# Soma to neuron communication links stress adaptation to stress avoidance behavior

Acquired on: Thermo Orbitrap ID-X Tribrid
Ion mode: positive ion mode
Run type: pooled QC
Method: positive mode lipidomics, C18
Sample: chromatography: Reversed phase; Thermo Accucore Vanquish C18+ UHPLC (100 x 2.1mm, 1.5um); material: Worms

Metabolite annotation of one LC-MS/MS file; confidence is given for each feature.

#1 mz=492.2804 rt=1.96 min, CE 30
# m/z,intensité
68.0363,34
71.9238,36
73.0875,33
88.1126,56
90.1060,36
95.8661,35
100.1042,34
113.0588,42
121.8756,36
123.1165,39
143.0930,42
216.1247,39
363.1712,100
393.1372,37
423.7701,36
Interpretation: Not annotated.

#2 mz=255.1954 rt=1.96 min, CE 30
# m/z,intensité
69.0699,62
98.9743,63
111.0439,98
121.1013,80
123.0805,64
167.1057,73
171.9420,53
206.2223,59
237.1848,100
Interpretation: Ion formula C15H27O3+; adduct and structure open.
Annotated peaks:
69.0699 = C5H9+
111.0439 = C6H7O2+
121.1013 = C9H13+
123.0805 = C8H11O+
167.1057 = C10H15O2+
237.1848 = C15H25O2+
Chance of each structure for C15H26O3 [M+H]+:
4-[(2R)-2-hydroxydecyl]-2-methyl-2H-furan-5-one, CCCCCCCCC(O)CC1=CC(C)OC1=O, p=9%
CC1C(=O)CCC2(C)CCC(C(C)(C)O)CC12O, p=3%
none of these, p=88%

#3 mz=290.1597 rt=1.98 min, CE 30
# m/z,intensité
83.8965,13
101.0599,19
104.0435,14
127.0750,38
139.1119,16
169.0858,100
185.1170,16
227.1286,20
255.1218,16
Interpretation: C13H24NO6+; most likely C13H20O6 as [M+NH4]+. No structure assigned.
Annotated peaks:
101.0599 = C5H9O2+
127.0750 = C7H11O2+
139.1119 = C9H15O+
169.0858 = C9H13O3+
185.1170 = C10H17O3+
255.1218 = C13H19O5+

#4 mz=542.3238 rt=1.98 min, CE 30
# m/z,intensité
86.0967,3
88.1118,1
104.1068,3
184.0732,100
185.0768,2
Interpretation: Fragments are those of a lysophosphatidylcholine. Mass fits LPC 20:5, C28H48NO7P, as [M+H]+.
Annotated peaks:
184.0732 = C5H15NO4P+

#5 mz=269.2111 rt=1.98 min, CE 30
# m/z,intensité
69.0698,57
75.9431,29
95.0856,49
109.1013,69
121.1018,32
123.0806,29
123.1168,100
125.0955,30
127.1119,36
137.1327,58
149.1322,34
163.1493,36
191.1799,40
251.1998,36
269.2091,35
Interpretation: Ion formula C16H29O3+; adduct and structure open.
Annotated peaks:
69.0698 = C5H9+
95.0856 = C7H11+
109.1013 = C8H13+
121.1018 = C9H13+
123.0806 = C8H11O+
123.1168 = C9H15+
125.0955 = C8H13O+
127.1119 = C8H15O+
137.1327 = C10H17+
149.1322 = C11H17+
191.1799 = C14H23+
251.1998 = C16H27O2+
269.2091 = C16H29O3+ precursor

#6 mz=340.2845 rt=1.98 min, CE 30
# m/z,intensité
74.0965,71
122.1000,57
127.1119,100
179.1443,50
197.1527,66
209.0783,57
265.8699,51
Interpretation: Ion formula C20H38NO3+; adduct and structure open.
Annotated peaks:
74.0965 = C4H12N+
127.1119 = C8H15O+
197.1527 = C12H21O2+

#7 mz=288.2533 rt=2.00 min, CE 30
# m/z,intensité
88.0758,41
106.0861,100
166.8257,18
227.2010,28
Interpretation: [M+H]+ of C16H33NO3: Lauryl diethanolamide, CCCCCCCCCCCC(=O)N(CCO)CCO, or an isomer much like it.
Annotated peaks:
88.0758 = C4H10NO+
106.0861 = C4H12NO2+
227.2010 = C14H27O2+
Chance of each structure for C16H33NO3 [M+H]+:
Lauryl diethanolamide, CCCCCCCCCCCC(=O)N(CCO)CCO, p=16%
none of these, p=84%

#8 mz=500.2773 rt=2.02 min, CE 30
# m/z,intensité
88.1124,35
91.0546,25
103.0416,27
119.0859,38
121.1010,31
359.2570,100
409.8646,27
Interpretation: Fragments are those of a lysophosphatidylethanolamine. Mass fits LPE 20:5, C25H42NO7P, as [M+H]+. The chain is known only by its carbons and double bonds.
Annotated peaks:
88.1124 = C5H14N+
91.0546 = C7H7+
103.0416 = C7H5N+•
119.0859 = C9H11+
121.1010 = C9H13+
359.2570 = C23H35O3+

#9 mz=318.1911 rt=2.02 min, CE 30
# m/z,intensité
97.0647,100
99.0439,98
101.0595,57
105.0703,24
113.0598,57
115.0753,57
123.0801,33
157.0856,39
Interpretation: Best ion formula, uncertain: C15H28NO6+.
Annotated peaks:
97.0647 = C6H9O+
99.0439 = C5H7O2+
101.0595 = C5H9O2+
105.0703 = C8H9+
113.0598 = C6H9O2+
115.0753 = C6H11O2+
123.0801 = C8H11O+
157.0856 = C8H13O3+

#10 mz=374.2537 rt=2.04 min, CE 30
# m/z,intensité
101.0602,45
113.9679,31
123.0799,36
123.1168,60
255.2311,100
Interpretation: Ion formula C19H36NO6+; adduct and structure open.
Annotated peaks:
101.0602 = C5H9O2+
123.0799 = C8H11O+
123.1168 = C9H15+
255.2311 = C16H31O2+

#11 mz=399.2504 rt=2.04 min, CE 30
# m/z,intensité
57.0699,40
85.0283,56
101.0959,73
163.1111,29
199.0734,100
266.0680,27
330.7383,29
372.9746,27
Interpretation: Best structure, with high confidence: Tri(butoxyethyl)phosphate, CCCCOCCOP(=O)(OCCOCCCC)OCCOCCCC (C18H39O7P, [M+H]+). Likely class: Organic phosphoric acids and derivatives.
Annotated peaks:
57.0699 = C4H9+ from *CCCC
85.0283 = C4H5O2+
101.0959 = C6H13O+ from *CCOCCCC
163.1111 = C11H15O+
199.0734 = C6H16O5P+
Chance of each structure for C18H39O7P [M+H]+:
Tri(butoxyethyl)phosphate, CCCCOCCOP(=O)(OCCOCCCC)OCCOCCCC, p=96%
none of these, p=4%

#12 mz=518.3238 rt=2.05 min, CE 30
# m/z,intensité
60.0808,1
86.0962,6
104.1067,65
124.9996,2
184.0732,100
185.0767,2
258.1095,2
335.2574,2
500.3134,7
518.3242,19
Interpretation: Fragments are those of a lysophosphatidylcholine. Mass fits LPC 18:3, C26H48NO7P, as [M+H]+. Double-bond position and branching are not determined.
Annotated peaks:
86.0962 = C5H12N+
104.1067 = C5H14NO+
184.0732 = C5H15NO4P+
500.3134 = C26H47NO6P+
518.3242 = C26H49NO7P+ precursor

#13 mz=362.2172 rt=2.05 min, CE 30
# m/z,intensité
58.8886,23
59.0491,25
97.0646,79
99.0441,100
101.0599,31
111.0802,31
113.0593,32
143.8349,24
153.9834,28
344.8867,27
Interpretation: Ion formula C17H32NO7+; adduct and structure open.
Annotated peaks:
59.0491 = C3H7O+
97.0646 = C6H9O+
99.0441 = C5H7O2+
101.0599 = C5H9O2+
111.0802 = C7H11O+
113.0593 = C6H9O2+
Chance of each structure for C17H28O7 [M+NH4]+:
[6-oxo-6-(2-prop-2-enoyloxyethoxy)hexyl] 6-hydroxyhexanoate, C=CC(=O)OCCOC(=O)CCCCCOC(=O)CCCCCO, p=11%
C=CC(=O)OCCCOC(C1COC(C)(C)O1)C1COC(C)(C)O1, p=4%
none of these, p=85%

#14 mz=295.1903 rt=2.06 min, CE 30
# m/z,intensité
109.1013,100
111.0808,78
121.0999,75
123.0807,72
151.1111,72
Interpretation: Ion formula C17H27O4+; adduct and structure open.
Annotated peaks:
109.1013 = C8H13+
111.0808 = C7H11O+
123.0807 = C8H11O+
151.1111 = C10H15O+

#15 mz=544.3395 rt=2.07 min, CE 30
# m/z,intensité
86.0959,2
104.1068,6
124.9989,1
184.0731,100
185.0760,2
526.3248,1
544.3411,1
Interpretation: Lipid: LPC 20:4 (C28H50NO7P, [M+H]+).
Annotated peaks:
104.1068 = C5H14NO+
184.0731 = C5H15NO4P+
544.3411 = C28H51NO7P+ precursor

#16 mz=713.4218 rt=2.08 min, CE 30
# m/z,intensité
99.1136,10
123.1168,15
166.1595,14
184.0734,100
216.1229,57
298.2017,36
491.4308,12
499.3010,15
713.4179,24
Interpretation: No annotation.

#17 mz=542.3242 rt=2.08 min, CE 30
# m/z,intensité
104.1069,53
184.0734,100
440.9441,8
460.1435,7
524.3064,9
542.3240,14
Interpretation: Level 3: LPC 20:5 | C28H48NO7P | [M+H]+. Double-bond position and branching are not determined.
Annotated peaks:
104.1069 = C5H14NO+
184.0734 = C5H15NO4P+
542.3240 = C28H49NO7P+ precursor

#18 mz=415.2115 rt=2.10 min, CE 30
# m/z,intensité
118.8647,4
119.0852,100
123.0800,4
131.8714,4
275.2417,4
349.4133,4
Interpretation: Ion formula C24H31O6+; adduct and structure open.
Annotated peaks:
119.0852 = C9H11+
123.0800 = C8H11O+
Chance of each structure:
Schizandrin, COc1cc2c(c(OC)c1OC)-c1c(cc(OC)c(OC)c1OC)CC(C)(O)C(C)C2 as [M+H-H2O]+, p=28%
CCc1ccc(C2OC3COC(c4ccc(CC)cc4)OC3C(C(O)CO)O2)cc1 as [M+H]+, p=4%
none of these, p=68%

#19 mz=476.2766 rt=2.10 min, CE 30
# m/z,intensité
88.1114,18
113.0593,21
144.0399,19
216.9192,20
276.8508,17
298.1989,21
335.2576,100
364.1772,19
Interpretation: Level 3: LPE 18:3 | C23H42NO7P | [M+H]+. Double-bond position and branching are not determined.
Annotated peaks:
88.1114 = C5H14N+
113.0593 = C6H9O2+
335.2576 = C21H35O3+

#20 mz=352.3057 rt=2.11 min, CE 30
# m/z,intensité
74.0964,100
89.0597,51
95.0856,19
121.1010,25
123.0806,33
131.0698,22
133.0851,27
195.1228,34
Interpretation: Ion formula C18H42NO5+; adduct and structure open.
Annotated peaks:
95.0856 = C7H11+
121.1010 = C9H13+
123.0806 = C8H11O+
131.0698 = C6H11O3+
195.1228 = C8H19O5+
